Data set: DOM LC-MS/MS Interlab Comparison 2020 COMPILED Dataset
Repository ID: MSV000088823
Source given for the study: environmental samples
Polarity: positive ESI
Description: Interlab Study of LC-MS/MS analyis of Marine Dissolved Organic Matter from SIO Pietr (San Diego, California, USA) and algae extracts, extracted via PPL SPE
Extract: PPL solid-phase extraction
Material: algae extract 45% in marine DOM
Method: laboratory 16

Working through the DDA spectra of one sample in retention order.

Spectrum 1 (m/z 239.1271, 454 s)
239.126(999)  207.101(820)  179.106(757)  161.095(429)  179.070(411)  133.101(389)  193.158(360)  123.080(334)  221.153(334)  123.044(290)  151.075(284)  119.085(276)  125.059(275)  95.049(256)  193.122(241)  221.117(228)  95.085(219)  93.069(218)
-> Unassigned.

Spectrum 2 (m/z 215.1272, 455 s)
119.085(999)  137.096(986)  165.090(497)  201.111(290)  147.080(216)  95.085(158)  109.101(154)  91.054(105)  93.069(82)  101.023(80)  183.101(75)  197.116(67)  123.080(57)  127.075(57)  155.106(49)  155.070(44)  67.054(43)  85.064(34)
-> Level 3: related to the [M+H]+ ion of 10-Methoxy-10-oxodecanoic acid, COC(=O)CCCCCCCCC(=O)O, with -H2 (-2.0157 Da). Ion C11H19O4+, neutral C11H18O4. Treat the relationship as a lead only.
Fragment ions: 201.111: C10H17O4+ (CH2 lost); 183.101: C10H15O3+ (CH4O lost); 165.090: C10H13O2+ (CH6O2 lost); 147.080: C10H11O+ (CH8O3 lost); 137.096: C9H13O+ (C2H6O3 lost); 119.085: C9H11+ (C2H8O4 lost); 109.101: C8H13+; 95.085: C7H11+; 93.069: C7H9+; 91.054: C7H7+; 67.054: C5H7+

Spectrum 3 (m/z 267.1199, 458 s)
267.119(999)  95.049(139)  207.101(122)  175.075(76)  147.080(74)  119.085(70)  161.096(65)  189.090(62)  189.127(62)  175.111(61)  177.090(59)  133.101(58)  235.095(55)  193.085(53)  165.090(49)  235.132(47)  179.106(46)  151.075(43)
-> Composition C12H20NaO5+; not identified further. This ion alone may not settle the call. Estimated probability 0.94.
Fragment ions: 267.119: C12H20NaO5+ (precursor); 207.101: C12H15O3+ (H5NaO2 lost); 193.085: C11H13O3+ (CH7NaO2 lost); 189.090: C12H13O2+ (H7NaO3 lost); 179.106: C11H15O2+ (CH5NaO3 lost); 177.090: C11H13O2+ (CH7NaO3 lost); 175.111: C12H15O+ (H5NaO4 lost); 175.075: C11H11O2+ (CH9NaO3 lost); 165.090: C10H13O2+; 161.096: C11H13O+; 151.075: C9H11O2+; 147.080: C10H11O+; 133.101: C10H13+; 119.085: C9H11+; 95.049: C6H7O+

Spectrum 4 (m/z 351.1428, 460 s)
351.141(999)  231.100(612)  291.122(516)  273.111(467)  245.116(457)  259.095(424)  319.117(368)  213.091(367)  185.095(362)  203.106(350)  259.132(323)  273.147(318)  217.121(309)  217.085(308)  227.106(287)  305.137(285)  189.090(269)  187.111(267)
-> Not annotated.

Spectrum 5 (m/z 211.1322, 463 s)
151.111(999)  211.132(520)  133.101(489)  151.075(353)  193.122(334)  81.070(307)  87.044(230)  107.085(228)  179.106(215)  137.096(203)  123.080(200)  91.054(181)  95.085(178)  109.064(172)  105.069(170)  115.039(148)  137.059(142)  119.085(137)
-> C12H18O3, [M+H]+: Jasmonic acid or an isomer (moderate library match). C(=CCC1C(=O)CCC1CC(=O)O)CC. (Lipids and lipid-like molecules > Fatty Acyls).
Fragment ions: 211.132: C12H19O3+ (precursor); 193.122: C12H17O2+ (H2O lost); 151.111: C10H15O+ (C2H4O2 lost); 151.075: C9H11O2+ (C3H8O lost); 137.059: C8H9O2+ (C4H10O lost); 133.101: C10H13+ (C2H6O3 lost); 123.080: C8H11O+ (C4H8O2 lost); 119.085: C9H11+ (C3H8O3 lost); 109.064: C7H9O+; 107.085: C8H11+; 105.069: C8H9+; 95.085: C7H11+; 91.054: C7H7+; 81.070: C6H9+

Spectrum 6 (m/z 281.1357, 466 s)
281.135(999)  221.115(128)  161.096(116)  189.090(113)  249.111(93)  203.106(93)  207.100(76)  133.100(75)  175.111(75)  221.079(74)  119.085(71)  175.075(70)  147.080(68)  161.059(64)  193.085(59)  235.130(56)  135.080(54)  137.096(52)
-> Composition C13H22NaO5+; not identified further. This ion alone may not settle the call. Estimated probability 0.97.
Fragment ions: 281.135: C13H22NaO5+ (precursor); 235.130: C12H20NaO3+ (CH2O2 lost); 221.115: C11H18NaO3+ (C2H4O2 lost); 207.100: C12H15O3+ (CH7NaO2 lost); 203.106: C13H15O2+ (H7NaO3 lost); 193.085: C11H13O3+ (C2H9NaO2 lost); 189.090: C12H13O2+ (CH9NaO3 lost); 175.111: C12H15O+; 175.075: C11H11O2+; 161.096: C11H13O+; 161.059: C10H9O2+; 147.080: C10H11O+; 137.096: C9H13O+; 135.080: C9H11O+; 133.100: C10H13+; 119.085: C9H11+

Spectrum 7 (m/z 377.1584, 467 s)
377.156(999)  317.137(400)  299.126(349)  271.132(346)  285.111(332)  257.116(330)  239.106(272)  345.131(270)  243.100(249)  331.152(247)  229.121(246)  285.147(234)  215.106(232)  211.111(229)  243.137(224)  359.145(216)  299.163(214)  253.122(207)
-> Unknown.

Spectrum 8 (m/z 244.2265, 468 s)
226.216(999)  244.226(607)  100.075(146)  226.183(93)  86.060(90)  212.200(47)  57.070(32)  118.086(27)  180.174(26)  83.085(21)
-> C14H30NO2+; most likely C14H29NO2 as [M+H]+. No structure assigned. Estimated probability 0.84.
Fragment ions: 244.226: C14H30NO2+ (precursor); 226.216: C14H28NO+ (H2O lost); 212.200: C13H26NO+ (CH4O lost); 100.075: C5H10NO+; 86.060: C4H8NO+
